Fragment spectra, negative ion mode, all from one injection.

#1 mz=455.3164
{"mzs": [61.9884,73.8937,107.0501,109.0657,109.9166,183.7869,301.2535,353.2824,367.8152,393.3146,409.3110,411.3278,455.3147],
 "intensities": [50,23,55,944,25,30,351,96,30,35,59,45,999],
 "ann": ["","","C7H7O-","C7H9O-","","","C21H33O-","","","","C28H41O2- (loss of CH2O2)","C28H43O2- (loss of CO2)","C29H43O4- precursor"]}
Annotation: Ion formula C29H43O4-; adduct and structure open. Likely class: Steroids and steroid derivatives. (p = 0.95). Energy setting: 27.5.

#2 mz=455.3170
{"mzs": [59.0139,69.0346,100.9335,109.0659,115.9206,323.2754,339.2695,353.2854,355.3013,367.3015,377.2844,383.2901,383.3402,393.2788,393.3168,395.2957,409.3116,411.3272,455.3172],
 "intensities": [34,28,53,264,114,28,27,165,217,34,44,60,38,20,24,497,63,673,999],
 "ann": ["C2H3O2-","C4H5O-","","C7H9O-","","C24H35-","C24H35O-","C25H37O-","C25H39O-","C26H39O- (loss of C3H4O3)","C27H37O- (loss of C2H6O3)","","","","","C27H39O2- (loss of C2H4O2)","C28H41O2- (loss of CH2O2)","C28H43O2- (loss of CO2)","C29H43O4- precursor"]}
Annotation: Ion formula C29H43O4-; adduct and structure open. (p = 1.00). Energy setting: 27.5.

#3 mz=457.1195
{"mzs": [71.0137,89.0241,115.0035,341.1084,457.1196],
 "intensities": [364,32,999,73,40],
 "ann": ["C3H3O2-","","C4H3O4-","C12H21O11-","C16H25O15- precursor"]}
Annotation: Ion formula C16H25O15-; adduct and structure open. (p = 1.00). Energy setting: 27.5.

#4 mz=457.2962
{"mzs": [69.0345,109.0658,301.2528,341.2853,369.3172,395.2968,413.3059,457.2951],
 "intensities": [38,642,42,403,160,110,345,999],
 "ann": ["C4H5O-","C7H9O-","C21H33O-","C24H37O-","C26H41O- (loss of C2O4)","C27H39O2- (loss of CH2O3)","C27H41O3- (loss of CO2)","C28H41O5- precursor"]}
Annotation: Ion C28H41O5-, likely [M-H]- of C28H42O5; structure open. (p = 0.90). Energy setting: 27.5.

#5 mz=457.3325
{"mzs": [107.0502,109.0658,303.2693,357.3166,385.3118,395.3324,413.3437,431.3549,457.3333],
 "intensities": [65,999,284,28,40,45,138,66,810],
 "ann": ["C7H7O-","C7H9O-","C21H35O-","","C26H41O2- (loss of C3H4O2)","C28H43O- (loss of CH2O3)","C28H45O2- (loss of CO2)","","C29H45O4- precursor"]}
Annotation: Ion formula C29H45O4-; adduct and structure open. (p = 0.92). Energy setting: 27.5.

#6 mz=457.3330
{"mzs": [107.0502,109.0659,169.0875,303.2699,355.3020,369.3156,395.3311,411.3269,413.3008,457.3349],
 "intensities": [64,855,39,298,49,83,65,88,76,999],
 "ann": ["C7H7O-","C7H9O-","C9H13O3-","C21H35O-","C25H39O-","C26H41O- (loss of C3H4O3)","C28H43O- (loss of CH2O3)","C28H43O2- (loss of CH2O2)","","C29H45O4- precursor"]}
Annotation: Ion formula C29H45O4-; adduct and structure open. (p = 0.92). Energy setting: 27.5.

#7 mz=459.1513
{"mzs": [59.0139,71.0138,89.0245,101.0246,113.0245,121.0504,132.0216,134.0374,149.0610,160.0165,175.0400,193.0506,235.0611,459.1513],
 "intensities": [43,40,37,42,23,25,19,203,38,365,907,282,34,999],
 "ann": ["C2H3O2-","C3H3O2-","C3H5O3-","C4H5O3-","","","","C8H6O2-•","C9H9O2-","","C10H7O3-","C10H9O4-","","C20H27O12- precursor"]}
Annotation: Ion C20H27O12-, likely [M-H]- of C20H28O12; structure open. Likely class: Fatty Acyls. (p = 1.00). Energy setting: 27.5.
Possible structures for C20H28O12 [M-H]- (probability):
- COc1cc(C=CC(=O)OCC2OC(OCC(O)C(O)CO)C(O)C(O)C2O)ccc1O (in silico): 19%
- none of these: 81%

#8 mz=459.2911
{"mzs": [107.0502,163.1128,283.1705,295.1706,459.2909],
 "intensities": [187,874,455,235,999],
 "ann": ["C7H7O-","C11H15O-","C19H23O2-","C20H23O2-","C31H39O3- precursor"]}
Annotation: Ion formula C31H39O3-; adduct and structure open. Likely class: Benzene and substituted derivatives. (p = 1.00). Energy setting: 27.5.

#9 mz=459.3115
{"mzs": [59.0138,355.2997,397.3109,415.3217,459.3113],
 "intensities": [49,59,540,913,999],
 "ann": ["C2H3O2-","C25H39O-","C27H41O2- (loss of CH2O3)","C27H43O3- (loss of CO2)","C28H43O5- precursor"]}
Annotation: Ion C28H43O5-, likely [M-H]- of C28H44O5; structure open. (p = 0.96). Energy setting: 27.5.

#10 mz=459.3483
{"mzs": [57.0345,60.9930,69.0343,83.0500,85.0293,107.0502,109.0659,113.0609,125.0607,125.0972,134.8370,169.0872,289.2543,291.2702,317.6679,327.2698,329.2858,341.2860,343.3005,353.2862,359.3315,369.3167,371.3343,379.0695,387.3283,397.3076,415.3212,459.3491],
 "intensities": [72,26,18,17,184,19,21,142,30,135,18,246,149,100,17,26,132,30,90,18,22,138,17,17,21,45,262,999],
 "ann": ["C3H5O-","CHO3-","C4H5O-","C5H7O-","C4H5O2-","C7H7O-","C7H9O-","C6H9O2-","C7H9O2-","C8H13O-","","C9H13O3-","C20H33O-","C20H35O-","","C23H35O-","C23H37O-","C24H37O-","C24H39O-","C25H37O-","C25H43O-","C26H41O- (loss of C3H6O3)","","","C26H43O2- (loss of C3H4O2)","","C27H43O3- (loss of C2H4O)","C29H47O4- precursor"]}
Annotation: Ion C29H47O4-, likely [M-H]- of C29H48O4; structure open. (p = 0.96). Energy setting: 27.5.

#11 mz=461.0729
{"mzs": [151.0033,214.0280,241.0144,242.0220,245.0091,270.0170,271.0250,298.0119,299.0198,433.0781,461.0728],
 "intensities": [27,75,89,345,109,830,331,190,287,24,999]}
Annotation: Ion C21H17O12-, likely [M-H]- of C21H18O12; structure open. (p = 0.98). Energy setting: 27.5.

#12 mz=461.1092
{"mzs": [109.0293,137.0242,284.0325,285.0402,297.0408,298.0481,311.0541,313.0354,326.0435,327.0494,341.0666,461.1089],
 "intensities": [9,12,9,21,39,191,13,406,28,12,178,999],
 "ann": ["","","","C15H9O6-","C16H9O6-","C16H10O6-•","","C16H9O7-","","","C18H13O7-","C22H21O11- precursor"]}
Annotation: Ion C22H21O11-, likely [M-H]- of C22H22O11; structure open. Likely class: Flavonoids. (p = 0.98). Energy setting: 27.5.
Possible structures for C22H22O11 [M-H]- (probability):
- Swertiajaponin, COc1cc2oc(-c3ccc(O)c(O)c3)cc(=O)c2c(O)c1C1OC(CO)C(O)C(O)C1O: 14%
- none of these: 86%

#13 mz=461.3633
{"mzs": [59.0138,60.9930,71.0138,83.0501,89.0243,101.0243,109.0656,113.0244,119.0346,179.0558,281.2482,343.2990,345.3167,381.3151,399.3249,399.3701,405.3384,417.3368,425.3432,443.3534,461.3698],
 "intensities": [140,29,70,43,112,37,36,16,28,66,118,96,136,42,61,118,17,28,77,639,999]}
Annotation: Unassigned. Energy setting: 27.5.

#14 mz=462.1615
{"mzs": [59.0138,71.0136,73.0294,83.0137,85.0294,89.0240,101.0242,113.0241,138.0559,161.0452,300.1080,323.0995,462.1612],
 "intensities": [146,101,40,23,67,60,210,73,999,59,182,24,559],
 "ann": ["C2H3O2-","C3H3O2-","C3H5O2-","","C4H5O2-","C3H5O3-","C4H5O3-","C5H5O3-","C7H8NO2-","C6H9O5-","C13H18NO7-","","C19H28NO12- precursor"]}
Annotation: Ion formula C19H28NO12-; adduct and structure open. (p = 0.99). Energy setting: 27.5.

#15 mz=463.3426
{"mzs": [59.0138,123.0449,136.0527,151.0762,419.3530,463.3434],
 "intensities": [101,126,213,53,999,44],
 "ann": ["C2H3O2-","C7H7O2-","C8H8O2-•","C9H11O2-","C27H47O3- (loss of CO2)","C28H47O5- precursor"]}
Annotation: Ion formula C28H47O5-; adduct and structure open. Likely class: Prenol lipids. (p = 0.98). Energy setting: 27.5.

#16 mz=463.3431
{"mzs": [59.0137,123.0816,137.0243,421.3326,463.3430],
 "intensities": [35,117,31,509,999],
 "ann": ["C2H3O2-","C8H11O-","C7H5O3-","C26H45O4- (loss of C2H2O)","C28H47O5- precursor"]}
Annotation: Ion formula C28H47O5-; adduct and structure open. Likely class: Prenol lipids. (p = 0.95). Energy setting: 27.5.

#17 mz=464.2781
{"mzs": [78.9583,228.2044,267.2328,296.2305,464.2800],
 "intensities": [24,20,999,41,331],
 "ann": ["","","C17H31O2-","","C22H43NO7P- precursor"]}
Annotation: Level 3: LPE 17:1 | C22H44NO7P | [M-H]-. The chain is known only by its carbons and double bonds. Energy setting: 27.5.

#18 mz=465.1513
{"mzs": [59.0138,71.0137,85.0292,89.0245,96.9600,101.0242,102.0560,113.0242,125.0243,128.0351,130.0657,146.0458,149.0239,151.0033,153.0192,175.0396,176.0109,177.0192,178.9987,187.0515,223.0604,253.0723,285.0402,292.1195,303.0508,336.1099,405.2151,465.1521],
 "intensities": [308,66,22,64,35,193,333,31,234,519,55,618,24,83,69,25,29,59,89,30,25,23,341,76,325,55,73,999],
 "ann": ["C2H3O2-","C3H3O2-","","C3H5O3-","","C4H5O3-","C4H8NO2-","C5H5O3-","C6H5O3-","C5H6NO3-","C9H8N-","C5H8NO4-","","","C7H5O4-","C10H7O3-","","C9H5O4-","","C10H7N2O2-","C11H11O5-","","C15H9O6-","C15H18NO5-","C15H11O7-","C16H18NO7-","","C21H25N2O10- precursor"]}
Annotation: Ion C21H25N2O10-, likely [M-H]- of C21H26N2O10; structure open. Likely class: Carboxylic acids and derivatives. (p = 0.93). Energy setting: 27.5.
Possible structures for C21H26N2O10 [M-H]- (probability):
- O=C(O)CCC(NC(=O)Cc1cn(C2OC(CO)C(O)C(O)C2O)c2ccccc12)C(=O)O: 52%
- none of these: 48%

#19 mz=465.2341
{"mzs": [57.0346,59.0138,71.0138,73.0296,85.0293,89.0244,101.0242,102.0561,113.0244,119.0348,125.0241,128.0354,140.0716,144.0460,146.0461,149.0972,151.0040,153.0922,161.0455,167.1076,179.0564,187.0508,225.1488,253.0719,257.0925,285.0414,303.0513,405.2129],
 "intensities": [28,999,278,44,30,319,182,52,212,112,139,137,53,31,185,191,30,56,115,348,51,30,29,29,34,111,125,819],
 "ann": ["","C2H3O2-","C3H3O2-","C3H5O2-","C4H5O2-","C3H5O3-","C4H5O3-","","C5H5O3-","C4H7O4-","C6H5O3-","","","","","","","","C6H9O5-","","C6H11O6-","","","","","","","C19H33O9- (loss of C2H4O2)"]}
Annotation: Level 3: related to the [M+HCOO]- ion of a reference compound, CC(O)C=CC1(O)C(C)C(OC2OC(CO)C(O)C(O)C2O)C(O)CC1(C)C, with +CH2 (+14.0157 Da). So [M+HCOO]- of C20H36O9. The scaffold is a hypothesis. Energy setting: 27.5.

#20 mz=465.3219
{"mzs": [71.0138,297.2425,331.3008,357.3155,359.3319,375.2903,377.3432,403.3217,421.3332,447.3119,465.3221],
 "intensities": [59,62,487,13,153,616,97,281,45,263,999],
 "ann": ["C3H3O2-","C18H33O3-","C23H39O-","","C25H43O-","C24H39O3- (loss of C3H6O3)","C25H45O2- (loss of C2O4)","C26H43O3- (loss of CH2O3)","C26H45O4- (loss of CO2)","C27H43O5- (loss of H2O)","C27H45O6- precursor"]}
Annotation: Ion C27H45O6-, likely [M-H]- of C27H46O6; structure open. (p = 0.97). Energy setting: 27.5.

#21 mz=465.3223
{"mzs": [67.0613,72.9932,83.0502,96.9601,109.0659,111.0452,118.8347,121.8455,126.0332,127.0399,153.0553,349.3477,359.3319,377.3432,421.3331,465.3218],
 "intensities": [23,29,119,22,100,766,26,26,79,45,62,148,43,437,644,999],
 "ann": ["","","C5H7O-","","C7H9O-","C6H7O2-","","","C6H6O3-•","C6H7O3-","C8H9O3-","C24H45O-","C25H43O-","C25H45O2- (loss of C2O4)","C26H45O4- (loss of CO2)","C27H45O6- precursor"]}
Annotation: Ion formula probably C27H45O6-. (p = 0.78). Energy setting: 27.5.

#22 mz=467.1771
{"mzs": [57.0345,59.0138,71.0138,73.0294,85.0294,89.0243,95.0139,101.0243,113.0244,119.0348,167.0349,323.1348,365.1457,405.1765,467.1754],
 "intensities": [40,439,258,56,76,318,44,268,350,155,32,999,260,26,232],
 "ann": ["C3H5O-","C2H3O2-","C3H3O2-","C3H5O2-","C4H5O2-","C3H5O3-","C5H3O2-","C4H5O3-","C5H5O3-","C4H7O4-","","C13H23O9-","C15H25O10-","","C19H31O13- precursor"]}
Annotation: Ion formula C19H31O13-; adduct and structure open. (p = 1.00). Energy setting: 27.5.

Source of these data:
Organism listed for the study: Oryza sativa
Instrument: Q Exactive
Data set: Reference metabolome of Oryza sativa, several tissues, redundant spectra removed
